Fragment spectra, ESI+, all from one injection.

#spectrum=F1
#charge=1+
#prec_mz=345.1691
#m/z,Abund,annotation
83.049,3,C5H7O+
91.054,3,C7H7+
93.070,3,C7H9+
95.049,3,C6H7O+
105.070,4,C8H9+
107.086,5,C8H11+
109.101,3,C8H13+
121.101,3,C9H13+
147.117,3,C11H15+
159.081,3,C11H11O+
161.096,3,C11H13O+
173.133,4,C13H17+
243.138,4,C16H19O2+
299.164,5,C19H23O3+ (CH2O2 lost)
305.135,4,
309.148,3,C20H21O3+ (2 H2O lost)
327.159,8,C20H23O4+ (H2O lost)
345.168,100,precursor
Interpretation: Level 4: C20H25O5+. Elutes at 398 s.

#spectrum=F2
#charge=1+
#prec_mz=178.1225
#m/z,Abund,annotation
88.022,1,
91.054,15,C7H7+ (C4H9NO lost)
92.058,1,
105.070,1,
119.049,49,C8H7O+ (C3H9N lost)
119.086,1,
120.052,6,
130.010,2,
133.102,2,
143.018,1,
161.096,1,
178.123,100,precursor
Interpretation: Composition C11H16NO+; not identified further. Elutes at 379 s.

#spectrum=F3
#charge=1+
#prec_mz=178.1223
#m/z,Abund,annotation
91.054,16,C7H7+ (C4H9NO lost)
92.058,1,
94.065,5,C6H8N+ (C5H8O lost)
105.070,1,
119.049,49,C8H7O+ (C3H9N lost)
119.086,1,
120.052,5,
128.951,1,
133.101,2,
137.096,1,
151.076,1,
161.096,1,
178.123,100,precursor
Interpretation: Composition C11H16NO+; not identified further. Elutes at 373 s.
Structure candidates for C11H16NO [M]+, most likely first: trimethyl(phenacyl)azanium, C[N+](C)(C)CC(=O)c1ccccc1: 15% | [(E)-2-(4-hydroxyphenyl)ethenyl]-trimethylazanium, C[N+](C)(C)C=Cc1ccc(O)cc1: 5% | trimethyl-(4-methylbenzoyl)azanium, Cc1ccc(C(=O)[N+](C)(C)C)cc1: 3% | none of these: 77%

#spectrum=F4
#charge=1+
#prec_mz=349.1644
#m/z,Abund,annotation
121.101,15,C9H13+
133.101,13,C10H13+
147.080,13,C10H11O+
171.117,18,C13H15+
199.112,14,C14H15O+
243.138,20,C16H19O2+
257.153,19,C17H21O2+ (C2H4O4 lost)
267.138,13,C18H19O2+ (CH6O4 lost)
285.149,22,C18H21O3+ (CH2O2 + H2O lost)
303.158,18,C18H23O4+ (CH2O2 lost)
313.143,12,C19H21O4+ (2 H2O lost)
313.179,19,
331.154,27,C19H23O5+ (H2O lost)
331.189,12,
332.188,14,
333.132,11,C18H21O6+ (CH4 lost)
333.170,20,
349.162,100,precursor
Interpretation: Composition C19H25O6+; not identified further. Elutes at 387 s.

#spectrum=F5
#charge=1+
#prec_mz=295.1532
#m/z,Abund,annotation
81.070,26,C6H9+
90.977,17,
93.070,11,C7H9+
95.049,12,C6H7O+
95.086,22,C7H11+
107.085,23,C8H11+
109.065,9,C7H9O+
109.101,9,C8H13+
119.086,11,C9H11+
133.101,19,C10H13+
157.102,11,C12H13+
168.175,23,
171.116,11,C13H15+
217.123,9,C14H17O2+ (C2H6O3 lost)
249.148,11,C15H21O3+ (CH2O2 lost)
277.144,27,C16H21O4+ (H2O lost)
279.158,10,
295.152,100,precursor
Interpretation: C16H23O5+; most likely C16H22O5 as [M+H]+. No structure assigned. Elutes at 382 s.
Structure candidates for C16H22O5 [M+H]+, most likely first: CC1=C(C=O)OC2OC3(C)CCC4C(C)CCC1C24OO3: 15% | COC1OC2C=C(C)CCC3OC3(C)CC3OC(=O)C1C23: 6% | CC1CCC23C(C)C(=O)OC4OC5(C)CCC1(C2OO5)C43: 5% | none of these: 74%

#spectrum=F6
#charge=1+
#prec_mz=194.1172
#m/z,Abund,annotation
93.070,1,
95.049,1,
107.049,4,C7H7O+ (C4H9NO lost)
107.085,1,
121.101,2,
135.044,54,C8H7O2+ (C3H9N lost)
135.080,1,
135.117,1,
136.048,6,
137.096,1,
149.096,1,
153.091,1,
177.127,1,
194.117,100,precursor
Interpretation: Composition C11H16NO2+; not identified further. Elutes at 395 s.

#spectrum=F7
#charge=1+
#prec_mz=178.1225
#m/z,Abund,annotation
83.086,9,C6H11+ (C5H5NO lost)
86.060,2,C4H8NO+ (C7H8 lost)
91.054,15,C7H7+ (C4H9NO lost)
92.057,1,
97.101,12,C7H13+ (C4H3NO lost)
98.104,1,
100.112,2,
105.070,1,
107.086,2,C8H11+ (C3H5NO lost)
119.049,47,C8H7O+ (C3H9N lost)
120.052,5,
121.005,2,
125.096,6,C8H13O+ (C3H3N lost)
130.010,3,
133.101,1,
142.123,2,
143.018,4,
178.123,100,precursor
Interpretation: Composition C11H16NO+; not identified further. Elutes at 391 s.

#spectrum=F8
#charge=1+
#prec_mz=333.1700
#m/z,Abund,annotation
109.064,16,C7H9O+
109.101,19,C8H13+
119.085,9,C9H11+
121.101,22,C9H13+
149.096,10,C10H13O+
171.117,9,C13H15+
173.096,16,C12H13O+
175.112,10,C12H15O+
187.111,9,C13H15O+
209.133,9,C16H17+
213.128,17,C15H17O+
227.143,10,C16H19O+
269.153,20,C18H21O2+ (CH2O2 + H2O lost)
287.164,24,C18H23O3+ (CH2O2 lost)
287.989,10,
297.148,17,C19H21O3+ (2 H2O lost)
315.159,30,C19H23O4+ (H2O lost)
333.168,100,precursor
Interpretation: Composition C19H25O5+; not identified further. Elutes at 379 s.

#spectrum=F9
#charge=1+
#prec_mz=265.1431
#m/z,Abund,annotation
87.044,100,C4H7O2+
93.070,5,C7H9+
107.086,12,C8H11+
119.086,9,C9H11+
145.101,11,C11H13+
149.096,5,C10H13O+
163.076,8,C10H11O2+
175.002,24,
187.112,10,C13H15O+ (C2H6O3 lost)
191.070,50,C11H11O3+ (C4H10O lost)
192.073,9,
205.123,12,C13H17O2+ (C2H4O2 lost)
209.081,5,C11H13O4+ (C4H8 lost)
229.122,15,C15H17O2+ (2 H2O lost)
243.101,17,
247.133,30,C15H19O3+ (H2O lost)
248.136,9,
265.142,39,precursor
Interpretation: Composition C15H21O4+; not identified further. Elutes at 394 s.

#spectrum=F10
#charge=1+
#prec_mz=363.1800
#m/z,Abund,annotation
119.086,10,C9H11+
149.023,16,C8H5O3+
157.101,16,C12H13+
171.117,15,C13H15+
197.133,9,C15H17+
199.112,15,C14H15O+
257.153,9,C17H21O2+
271.168,16,C18H23O2+ (C2H4O4 lost)
299.165,32,C19H23O3+ (CH2O2 + H2O lost)
301.143,21,C18H21O4+ (C2H6O2 lost)
327.159,16,C20H23O4+ (2 H2O lost)
329.140,12,C19H21O5+ (CH6O lost)
329.174,17,
345.170,28,C20H25O5+ (H2O lost)
346.201,20,
347.149,23,C19H23O6+ (CH4 lost)
347.186,18,
363.178,100,precursor
Interpretation: Composition C20H27O6+; not identified further. Elutes at 394 s.

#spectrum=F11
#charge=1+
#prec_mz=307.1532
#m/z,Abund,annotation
97.065,7,C6H9O+
109.065,7,C7H9O+
121.101,7,C9H13+
133.101,13,C10H13+
147.080,6,C10H11O+
151.075,21,C9H11O2+
159.117,13,C12H15+
173.096,7,C12H13O+
187.111,14,C13H15O+
205.121,6,C13H17O2+
243.137,12,C16H19O2+ (CH2O2 + H2O lost)
247.133,8,C15H19O3+ (C2H4O2 lost)
261.148,22,C16H21O3+ (CH2O2 lost)
267.157,15,
271.168,7,
289.143,22,C17H21O4+ (H2O lost)
289.179,18,
307.152,100,precursor
Interpretation: Composition C17H23O5+; not identified further. Elutes at 387 s.

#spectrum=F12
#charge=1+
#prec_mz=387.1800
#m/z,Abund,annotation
83.049,7,C5H7O+
95.086,5,C7H11+
99.044,5,C5H7O2+
107.085,5,C8H11+
109.065,6,C7H9O+
123.043,6,C7H7O2+
123.080,6,C8H11O+
149.097,6,C10H13O+
183.117,5,C14H15+
203.145,6,
293.139,5,C16H21O5+ (C6H6O lost)
293.174,7,
307.152,5,C17H23O5+ (C5H4O lost)
335.185,9,
347.146,8,
347.184,14,
369.168,15,C22H25O5+ (H2O lost)
387.178,100,precursor
Interpretation: Tentative composition C22H27O6+. Elutes at 398 s.

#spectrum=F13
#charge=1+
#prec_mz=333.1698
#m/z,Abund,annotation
95.085,9,C7H11+
107.086,15,C8H11+
109.101,67,C8H13+
121.101,10,C9H13+
127.112,25,C8H15O+
131.085,9,C10H11+
133.101,9,C10H13+
185.096,9,C13H13O+
207.138,19,C13H19O2+
227.142,17,C16H19O+
239.164,33,
257.174,16,
269.154,15,C18H21O2+ (CH2O2 + H2O lost)
273.148,8,C17H21O3+ (C2H4O2 lost)
287.163,16,C18H23O3+ (CH2O2 lost)
315.158,30,C19H23O4+ (H2O lost)
316.159,16,
333.167,100,precursor
Interpretation: Composition C19H25O5+; not identified further. Elutes at 391 s.

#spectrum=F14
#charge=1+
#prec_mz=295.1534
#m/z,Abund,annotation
90.977,7,
93.070,7,C7H9+
95.049,7,C6H7O+
107.085,15,C8H11+
109.065,9,C7H9O+
109.101,7,C8H13+
119.086,8,C9H11+
121.101,9,C9H13+
133.101,8,C10H13+
145.102,7,C11H13+
147.117,7,C11H15+
185.132,7,C14H17+
189.128,9,C13H17O+
217.122,16,C14H17O2+ (C2H6O3 lost)
231.139,9,C15H19O2+ (CH2O2 + H2O lost)
249.148,14,C15H21O3+ (CH2O2 lost)
277.143,19,C16H21O4+ (H2O lost)
295.152,100,precursor
Interpretation: C16H23O5+; most likely C16H22O5 as [M+H]+. No structure assigned. Elutes at 395 s.

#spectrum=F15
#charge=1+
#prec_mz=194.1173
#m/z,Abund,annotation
93.070,1,
107.049,3,C7H7O+ (C4H9NO lost)
107.085,1,
121.101,1,
135.044,55,C8H7O2+ (C3H9N lost)
135.080,1,
135.117,2,
136.048,6,
153.091,1,
177.092,2,
194.118,100,precursor
Interpretation: Composition C11H16NO2+; not identified further. Elutes at 389 s.

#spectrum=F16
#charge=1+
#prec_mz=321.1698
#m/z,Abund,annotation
81.070,11,C6H9+
119.086,14,C9H11+
121.101,8,C9H13+
133.101,13,C10H13+
145.101,13,C11H13+
157.101,7,C12H13+
159.117,17,C12H15+
187.112,8,C13H15O+
191.106,8,C12H15O2+
215.106,12,C14H15O2+
217.123,8,C14H17O2+
257.154,17,C17H21O2+ (CH2O2 + H2O lost)
261.148,22,C16H21O3+ (C2H4O2 lost)
275.165,13,C17H23O3+ (CH2O2 lost)
303.126,8,
303.159,28,C18H23O4+ (H2O lost)
304.158,7,
321.168,100,precursor
Interpretation: Composition C18H25O5+; not identified further. Elutes at 384 s.

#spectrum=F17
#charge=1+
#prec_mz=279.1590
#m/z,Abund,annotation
80.948,7,
81.070,6,C6H9+
97.065,6,C6H9O+
109.101,7,C8H13+
119.085,7,C9H11+
133.101,8,C10H13+
149.024,32,C8H5O3+
159.117,7,C12H15+
173.132,16,C13H17+
175.112,8,C12H15O+
177.127,7,C12H17O+
201.092,7,C13H13O2+ (C3H10O2 lost)
215.143,8,C15H19O+ (CH2O2 + H2O lost)
219.101,9,C13H15O3+ (C3H8O lost)
219.139,7,C14H19O2+ (C2H4O2 lost)
233.154,10,C15H21O2+ (CH2O2 lost)
261.148,25,C16H21O3+ (H2O lost)
279.157,100,precursor
Interpretation: Composition C16H23O4+; not identified further. Elutes at 400 s.

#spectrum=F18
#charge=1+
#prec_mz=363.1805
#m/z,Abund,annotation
81.070,18,C6H9+
90.977,15,
109.101,9,C8H13+
145.101,15,C11H13+
147.080,12,C10H11O+
149.024,20,C8H5O3+
185.133,8,C14H17+
271.168,17,C18H23O2+ (C2H4O4 lost)
299.163,18,C19H23O3+ (CH2O2 + H2O lost)
301.142,15,C18H21O4+ (C2H6O2 lost)
317.175,18,C19H25O4+ (CH2O2 lost)
327.158,20,C20H23O4+ (2 H2O lost)
329.173,15,
345.169,37,C20H25O5+ (H2O lost)
346.170,17,
347.147,22,C19H23O6+ (CH4 lost)
347.186,14,
363.178,100,precursor
Interpretation: Composition C20H27O6+; not identified further. Elutes at 400 s.

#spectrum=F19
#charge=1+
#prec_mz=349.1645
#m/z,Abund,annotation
119.086,19,C9H11+
121.065,9,C8H9O+
157.101,16,C12H13+
159.117,9,C12H15+
161.097,17,C11H13O+
171.116,9,C13H15+
197.133,16,C15H17+
285.149,18,C18H21O3+ (CH2O2 + H2O lost)
286.132,9,
287.165,16,C18H23O3+ (CH2O3 lost)
303.158,22,C18H23O4+ (CH2O2 lost)
313.142,14,C19H21O4+ (2 H2O lost)
313.175,11,
331.154,28,C19H23O5+ (H2O lost)
331.191,14,
332.155,10,
333.169,16,
349.162,100,precursor
Interpretation: C19H25O6+; most likely C19H24O6 as [M+H]+. No structure assigned. Elutes at 399 s.
Structure candidates for C19H24O6 [M+H]+, most likely first: CC(CO)C1OC(=O)C=C2C3(C)CCCC4(C)C(=O)OC(C43)C3OC213: 7% | Eurycomalactone, CC1=CC(=O)C(O)C2(C)C1CC(=O)C1(C)C3C(=O)OC(C3C)C(O)C12: 7% | Abyssomicin I, CC1CCC(=O)C2=C3OC4(C)C(C)CC3(OC2=O)C(C=CC1O)C4O: 6% | Abybetaomicin D, CC1CC(C)C(O)=C2C(=O)OC34CC(C)C5OC23C(CC4C5O)C1=O: 4% | CC(C)C1OC(=O)C=C2C3(C)CCC(O)C4(C)C(=O)OC(C34)C3OC213: 3% | none of these: 73%

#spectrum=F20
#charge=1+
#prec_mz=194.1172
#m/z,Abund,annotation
93.070,1,
107.049,4,C7H7O+ (C4H9NO lost)
107.086,2,C8H11+ (C3H5NO2 lost)
121.101,2,
135.044,53,C8H7O2+ (C3H9N lost)
135.080,2,C9H11O+ (C2H5NO lost)
135.117,1,
136.047,6,
149.096,1,
177.090,1,
194.118,100,precursor
Interpretation: Composition C11H16NO2+; not identified further. Elutes at 371 s.

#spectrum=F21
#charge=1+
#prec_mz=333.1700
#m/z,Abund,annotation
107.086,8,C8H11+
109.101,26,C8H13+
121.101,13,C9H13+
145.102,15,C11H13+
147.116,8,C11H15+
157.101,14,C12H13+
162.020,20,
227.144,14,C16H19O+
255.139,8,C17H19O2+ (C2H6O3 lost)
269.153,20,C18H21O2+ (CH2O2 + H2O lost)
273.148,8,C17H21O3+ (C2H4O2 lost)
287.163,20,C18H23O3+ (CH2O2 lost)
297.149,8,C19H21O3+ (2 H2O lost)
301.117,23,
315.158,22,C19H23O4+ (H2O lost)
315.194,8,
316.157,17,
333.168,100,precursor
Interpretation: Composition C19H25O5+; not identified further. Elutes at 385 s.

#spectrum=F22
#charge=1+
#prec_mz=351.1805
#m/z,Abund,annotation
81.070,17,C6H9+
107.086,23,C8H11+
119.086,21,C9H11+
121.101,19,C9H13+
159.117,24,C12H15+
199.112,18,C14H15O+
245.154,17,C16H21O2+
273.112,17,C16H17O4+ (C3H10O2 lost)
275.126,17,C16H19O4+ (C3H8O2 lost)
287.163,27,C18H23O3+ (CH2O2 + H2O lost)
289.142,25,C17H21O4+ (C2H6O2 lost)
315.159,26,C19H23O4+ (2 H2O lost)
317.138,24,C18H21O5+ (CH6O lost)
317.175,33,
333.169,32,C19H25O5+ (H2O lost)
335.149,34,C18H23O6+ (CH4 lost)
335.185,18,
351.178,100,precursor
Interpretation: C19H27O6+; most likely C19H26O6 as [M+H]+. No structure assigned. Elutes at 380 s.

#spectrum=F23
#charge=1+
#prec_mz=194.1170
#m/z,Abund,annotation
107.049,4,C7H7O+ (C4H9NO lost)
107.086,2,
121.065,1,
121.101,1,
135.044,55,C8H7O2+ (C3H9N lost)
135.080,2,
135.116,1,
136.048,6,
149.096,1,
153.091,1,
194.117,100,precursor
Interpretation: Composition C11H16NO2+; not identified further. Elutes at 377 s.

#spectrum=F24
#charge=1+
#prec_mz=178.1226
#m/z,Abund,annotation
83.086,6,C6H11+ (C5H5NO lost)
88.021,2,
91.054,16,C7H7+ (C4H9NO lost)
92.057,1,
97.101,8,C7H13+ (C4H3NO lost)
100.112,2,
105.070,1,
107.086,2,
119.049,49,C8H7O+ (C3H9N lost)
119.086,1,
120.052,6,
121.005,1,
125.096,3,C8H13O+ (C3H3N lost)
130.010,2,
133.101,1,
142.123,1,
143.018,3,
178.123,100,precursor
Interpretation: Composition C11H16NO+; not identified further. Elutes at 385 s.

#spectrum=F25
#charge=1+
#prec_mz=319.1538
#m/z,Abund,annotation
95.086,9,C7H11+
107.086,16,C8H11+
133.101,9,C10H13+
145.101,8,C11H13+
157.101,16,C12H13+
159.081,9,C11H11O+
159.117,16,C12H15+
171.117,9,C13H15+
173.096,8,C12H13O+
227.143,9,C16H19O+ (C2H4O4 lost)
249.134,15,
255.138,19,C17H19O2+ (CH2O2 + H2O lost)
259.133,17,C16H19O3+ (C2H4O2 lost)
273.148,22,C17H21O3+ (CH2O2 lost)
301.143,26,C18H21O4+ (H2O lost)
301.179,15,
302.178,16,
319.153,100,precursor
Interpretation: Composition C18H23O5+; not identified further. Elutes at 378 s.

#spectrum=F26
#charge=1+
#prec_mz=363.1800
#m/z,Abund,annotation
95.086,8,C7H11+
135.081,16,C9H11O+
149.024,19,C8H5O3+
157.101,13,C12H13+
171.117,8,C13H15+
191.106,8,C12H15O2+
197.133,8,C15H17+
257.117,8,C16H17O3+
271.168,8,C18H23O2+ (C2H4O4 lost)
281.153,13,C19H21O2+ (CH6O4 lost)
285.148,14,C18H21O3+ (C2H6O3 lost)
299.164,17,C19H23O3+ (CH2O2 + H2O lost)
317.175,19,C19H25O4+ (CH2O2 lost)
327.160,22,C20H23O4+ (2 H2O lost)
345.168,22,C20H25O5+ (H2O lost)
346.169,14,
347.150,13,C19H23O6+ (CH4 lost)
363.179,100,precursor
Interpretation: Composition C20H27O6+; not identified further. Elutes at 388 s.

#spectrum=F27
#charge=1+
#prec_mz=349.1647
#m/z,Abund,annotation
95.086,17,C7H11+
119.086,9,C9H11+
121.101,14,C9H13+
159.116,17,C12H15+
161.096,9,C11H13O+
197.133,9,C15H17+
199.111,16,C14H15O+
222.136,15,
229.123,13,C15H17O2+
257.154,15,C17H21O2+ (C2H4O4 lost)
285.149,25,C18H21O3+ (CH2O2 + H2O lost)
303.158,21,C18H23O4+ (CH2O2 lost)
313.143,13,C19H21O4+ (2 H2O lost)
315.160,16,
331.153,22,C19H23O5+ (H2O lost)
331.191,14,
332.154,9,
349.162,100,precursor
Interpretation: Composition C19H25O6+; not identified further. Elutes at 380 s.

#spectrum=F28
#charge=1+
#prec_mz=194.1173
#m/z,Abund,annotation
107.049,4,C7H7O+ (C4H9NO lost)
107.085,1,
109.959,1,
121.065,1,
121.101,1,
135.044,55,C8H7O2+ (C3H9N lost)
135.080,2,
135.117,1,
136.047,7,
149.096,1,
177.091,1,
194.118,100,precursor
Interpretation: Composition C11H16NO2+; not identified further. Elutes at 383 s.

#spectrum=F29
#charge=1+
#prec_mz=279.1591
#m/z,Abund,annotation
81.070,26,C6H9+
99.044,17,C5H7O2+
107.085,15,C8H11+
109.065,17,C7H9O+
119.086,16,C9H11+
133.101,10,C10H13+
145.101,9,C11H13+
149.023,26,C8H5O3+
159.117,18,C12H15+
161.097,14,C11H13O+
173.095,17,C12H13O+
173.132,9,C13H17+
203.107,9,C13H15O2+ (C3H8O2 lost)
219.138,22,C14H19O2+ (C2H4O2 lost)
233.118,9,C14H17O3+ (C2H6O lost)
233.154,9,C15H21O2+ (CH2O2 lost)
261.149,25,C16H21O3+ (H2O lost)
279.158,100,precursor
Interpretation: Composition C16H23O4+; not identified further. Elutes at 392 s.

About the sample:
Source given for the study: environmental samples
Mass spectrometer: Q Exactive
Preparation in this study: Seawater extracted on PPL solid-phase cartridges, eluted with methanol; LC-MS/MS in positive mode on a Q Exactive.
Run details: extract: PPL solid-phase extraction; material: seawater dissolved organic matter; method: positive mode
Title: Marine DOM Hawaii K-Bay Survey
Accession: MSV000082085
